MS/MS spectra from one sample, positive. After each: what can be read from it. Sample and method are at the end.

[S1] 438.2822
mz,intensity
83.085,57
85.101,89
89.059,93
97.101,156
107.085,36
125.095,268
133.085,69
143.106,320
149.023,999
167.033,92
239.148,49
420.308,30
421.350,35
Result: Composition C24H40NO6+; not identified further. Class: Benzene and substituted derivatives. RT = 10.7 min.
Assigned peaks: m/z 239.148 C10H23O6+; m/z 167.033 C8H7O4+; m/z 149.023 C8H5O3+; m/z 143.106 C8H15O2+; m/z 125.095 C8H13O+; m/z 97.101 C7H13+; m/z 85.101 C6H13+; m/z 83.085 C6H11+

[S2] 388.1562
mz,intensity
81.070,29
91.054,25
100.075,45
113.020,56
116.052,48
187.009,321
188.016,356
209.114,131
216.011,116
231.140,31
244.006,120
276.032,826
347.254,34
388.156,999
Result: No confident match or formula. RT = 10.8 min

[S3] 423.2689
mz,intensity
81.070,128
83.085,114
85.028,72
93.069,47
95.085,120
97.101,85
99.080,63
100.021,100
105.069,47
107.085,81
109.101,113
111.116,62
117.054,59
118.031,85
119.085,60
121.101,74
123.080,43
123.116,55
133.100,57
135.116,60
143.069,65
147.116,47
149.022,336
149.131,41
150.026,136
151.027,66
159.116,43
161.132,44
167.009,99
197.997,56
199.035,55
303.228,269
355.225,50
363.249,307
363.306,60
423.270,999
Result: C22H40NaO6+; most likely C22H40O6 as [M+Na]+. No structure assigned. RT = 10.8 min.
Assigned peaks: m/z 423.270 C22H40NaO6+ (precursor); m/z 363.249 C20H36NaO4+; m/z 303.228 C18H32NaO2+; m/z 161.132 C12H17+; m/z 159.116 C12H15+; m/z 149.131 C11H17+; m/z 149.022 C8H5O3+; m/z 147.116 C11H15+; m/z 143.069 C7H11O3+; m/z 135.116 C10H15+; m/z 133.100 C10H13+; m/z 123.116 C9H15+; m/z 123.080 C8H11O+; m/z 121.101 C9H13+; m/z 119.085 C9H11+; m/z 117.054 C5H9O3+; m/z 111.116 C8H15+; m/z 109.101 C8H13+; m/z 107.085 C8H11+; m/z 105.069 C8H9+; m/z 99.080 C6H11O+; m/z 97.101 C7H13+; m/z 95.085 C7H11+; m/z 93.069 C7H9+; m/z 85.028 C4H5O2+; m/z 83.085 C6H11+; m/z 81.070 C6H9+

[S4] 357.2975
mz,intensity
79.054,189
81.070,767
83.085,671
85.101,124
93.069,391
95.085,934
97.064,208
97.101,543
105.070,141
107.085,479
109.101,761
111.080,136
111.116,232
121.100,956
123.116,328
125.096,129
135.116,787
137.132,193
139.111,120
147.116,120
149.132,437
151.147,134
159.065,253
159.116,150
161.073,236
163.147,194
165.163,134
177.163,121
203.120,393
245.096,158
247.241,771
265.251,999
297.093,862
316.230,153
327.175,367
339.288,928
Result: [M+H]+ of MG 18:1, C21H40O4; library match, given at the level the spectrum supports. RT = 10.8 min.
Assigned peaks: m/z 339.288 C21H39O3+; m/z 265.251 C18H33O+; m/z 247.241 C18H31+; m/z 177.163 C13H21+; m/z 165.163 C12H21+; m/z 163.147 C12H19+; m/z 151.147 C11H19+; m/z 149.132 C11H17+; m/z 139.111 C9H15O+; m/z 137.132 C10H17+; m/z 135.116 C10H15+; m/z 125.096 C8H13O+; m/z 123.116 C9H15+; m/z 121.100 C9H13+; m/z 111.116 C8H15+; m/z 111.080 C7H11O+; m/z 109.101 C8H13+; m/z 107.085 C8H11+; m/z 97.101 C7H13+; m/z 97.064 C6H9O+; m/z 95.085 C7H11+; m/z 93.069 C7H9+; m/z 85.101 C6H13+; m/z 83.085 C6H11+; m/z 81.070 C6H9+

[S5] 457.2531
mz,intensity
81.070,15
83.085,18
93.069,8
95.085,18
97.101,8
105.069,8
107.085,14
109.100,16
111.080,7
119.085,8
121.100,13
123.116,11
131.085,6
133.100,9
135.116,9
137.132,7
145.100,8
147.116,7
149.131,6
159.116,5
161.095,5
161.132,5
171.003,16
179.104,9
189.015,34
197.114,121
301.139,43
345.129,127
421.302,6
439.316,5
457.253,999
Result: C25H38NaO6+; most likely C25H38O6 as [M+Na]+. No structure assigned. Class: Benzene and substituted derivatives. RT = 10.8 min.
Assigned peaks: m/z 457.253 C25H38NaO6+ (precursor); m/z 345.129 C17H22NaO6+; m/z 301.139 C16H22NaO4+; m/z 197.114 C9H18NaO3+; m/z 189.015 C8H6NaO4+; m/z 179.104 C9H16NaO2+; m/z 161.095 C11H13O+; m/z 159.116 C12H15+; m/z 149.131 C11H17+; m/z 147.116 C11H15+; m/z 145.100 C11H13+; m/z 137.132 C10H17+; m/z 135.116 C10H15+; m/z 133.100 C10H13+; m/z 131.085 C10H11+; m/z 123.116 C9H15+; m/z 121.100 C9H13+; m/z 119.085 C9H11+; m/z 111.080 C7H11O+; m/z 109.100 C8H13+; m/z 107.085 C8H11+; m/z 105.069 C8H9+; m/z 97.101 C7H13+; m/z 95.085 C7H11+; m/z 93.069 C7H9+; m/z 83.085 C6H11+; m/z 81.070 C6H9+

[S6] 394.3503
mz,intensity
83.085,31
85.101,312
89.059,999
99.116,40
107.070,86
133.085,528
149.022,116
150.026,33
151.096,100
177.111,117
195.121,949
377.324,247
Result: C21H48NO5+; most likely C21H44O5 as [M+NH4]+. No structure assigned. RT = 10.8 min.
Candidates for C21H44O5 [M+NH4]+, with the chance of each: 2-[2-[2-(2-tridecoxyethoxy)ethoxy]ethoxy]ethanol, CCCCCCCCCCCCCOCCOCCOCCOCCO, p=0.13; 2-[2-[2-(2-tridecan-7-yloxyethoxy)ethoxy]ethoxy]ethanol, CCCCCCC(CCCCCC)OCCOCCOCCOCCO, p=0.06; CCCCCCCCCCCC(C)OCCOCCOCCOCCO (in silico), p=0.04; other, p=0.77
Assigned peaks: m/z 377.324 C21H45O5+; m/z 195.121 C8H19O5+; m/z 151.096 C6H15O4+; m/z 107.070 C4H11O3+; m/z 85.101 C6H13+

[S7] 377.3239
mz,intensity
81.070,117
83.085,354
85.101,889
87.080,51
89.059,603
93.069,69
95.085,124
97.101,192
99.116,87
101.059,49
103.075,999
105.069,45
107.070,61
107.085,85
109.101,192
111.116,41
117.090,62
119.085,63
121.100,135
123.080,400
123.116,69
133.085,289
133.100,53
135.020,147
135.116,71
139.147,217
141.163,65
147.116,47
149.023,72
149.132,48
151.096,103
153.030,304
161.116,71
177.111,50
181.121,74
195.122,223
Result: C21H45O5+; most likely C21H44O5 as [M+H]+. No structure assigned. RT = 10.9 min.
Assigned peaks: m/z 195.122 C8H19O5+; m/z 181.121 C11H17O2+; m/z 161.116 C8H17O3+; m/z 151.096 C6H15O4+; m/z 149.132 C11H17+; m/z 147.116 C11H15+; m/z 141.163 C10H21+; m/z 139.147 C10H19+; m/z 135.116 C10H15+; m/z 133.100 C10H13+; m/z 123.116 C9H15+; m/z 123.080 C8H11O+; m/z 121.100 C9H13+; m/z 119.085 C9H11+; m/z 117.090 C6H13O2+; m/z 111.116 C8H15+; m/z 109.101 C8H13+; m/z 107.085 C8H11+; m/z 107.070 C4H11O3+; m/z 105.069 C8H9+; m/z 103.075 C5H11O2+; m/z 101.059 C5H9O2+; m/z 99.116 C7H15+; m/z 97.101 C7H13+; m/z 95.085 C7H11+; m/z 93.069 C7H9+; m/z 87.080 C5H11O+; m/z 85.101 C6H13+; m/z 83.085 C6H11+; m/z 81.070 C6H9+

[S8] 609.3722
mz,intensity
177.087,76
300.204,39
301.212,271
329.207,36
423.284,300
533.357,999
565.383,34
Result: C35H54NaO7+; most likely C35H54O7 as [M+Na]+. No structure assigned. RT = 11.0 min.
Assigned peaks: m/z 533.357 C33H50NaO4+; m/z 423.284 C26H40NaO3+; m/z 301.212 C18H30NaO2+; m/z 177.087 C9H14NaO2+

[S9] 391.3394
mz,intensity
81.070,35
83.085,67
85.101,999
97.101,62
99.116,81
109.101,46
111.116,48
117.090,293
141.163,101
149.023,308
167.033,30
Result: C22H47O5+; most likely C22H46O5 as [M+H]+. No structure assigned. Class: Organooxygen compounds. RT = 11.2 min.
Candidates for C22H46O5 [M+H]+, with the chance of each: CCCCCCCCCCOCC(C)OCC(C)OCC(C)OCC(C)O, p=0.30; 2-[2-[2-(2-tetradecoxyethoxy)ethoxy]ethoxy]ethanol, CCCCCCCCCCCCCCOCCOCCOCCOCCO, p=0.18; 2-[2-[2-(2-decoxypropoxy)propoxy]propoxy]propan-1-ol, CCCCCCCCCCOC(C)COC(C)COC(C)COC(C)CO, p=0.07; 1-[2-[2-[2-(2-butoxyethoxy)ethoxy]ethoxy]ethoxy]decane, CCCCCCCCCCOCCOCCOCCOCCOCCCC, p=0.05; other, p=0.40
Assigned peaks: m/z 141.163 C10H21+; m/z 117.090 C6H13O2+; m/z 111.116 C8H15+; m/z 109.101 C8H13+; m/z 99.116 C7H15+; m/z 97.101 C7H13+; m/z 85.101 C6H13+; m/z 83.085 C6H11+

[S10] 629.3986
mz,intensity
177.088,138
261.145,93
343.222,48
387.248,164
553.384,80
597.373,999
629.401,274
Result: C35H58NaO8+; most likely C35H58O8 as [M+Na]+. No structure assigned. RT = 11.2 min.
Assigned peaks: m/z 629.401 C35H58NaO8+ (precursor); m/z 597.373 C34H54NaO7+; m/z 387.248 C22H36NaO4+; m/z 343.222 C20H32NaO3+; m/z 261.145 C14H22NaO3+; m/z 177.088 C9H14NaO2+

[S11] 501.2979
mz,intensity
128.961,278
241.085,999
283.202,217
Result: Unassigned. RT = 11.2 min

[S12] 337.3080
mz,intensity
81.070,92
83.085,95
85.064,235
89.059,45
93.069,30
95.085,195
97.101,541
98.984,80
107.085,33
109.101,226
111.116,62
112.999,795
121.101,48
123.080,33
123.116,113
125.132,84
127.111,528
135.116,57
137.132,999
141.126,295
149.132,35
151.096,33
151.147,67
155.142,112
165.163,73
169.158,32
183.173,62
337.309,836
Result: Composition C22H41O2+; not identified further. RT = 11.2 min.
Assigned peaks: m/z 337.309 C22H41O2+ (precursor); m/z 183.173 C12H23O+; m/z 165.163 C12H21+; m/z 155.142 C10H19O+; m/z 151.147 C11H19+; m/z 141.126 C9H17O+; m/z 137.132 C10H17+; m/z 135.116 C10H15+; m/z 127.111 C8H15O+; m/z 125.132 C9H17+; m/z 123.116 C9H15+; m/z 121.101 C9H13+; m/z 111.116 C8H15+; m/z 109.101 C8H13+; m/z 97.101 C7H13+; m/z 95.085 C7H11+; m/z 85.064 C5H9O+; m/z 83.085 C6H11+; m/z 81.070 C6H9+

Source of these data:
Source given for the study: environmental samples
Instrument: Q Exactive
Sample metadata: material: sea spray aerosol; setting: BEAST 2018 mesocosm experiment; bloom: 2; time: time point A
Study: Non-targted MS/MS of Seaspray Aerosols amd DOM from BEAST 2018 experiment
Tags: DOM, Seaspray, Aerosol
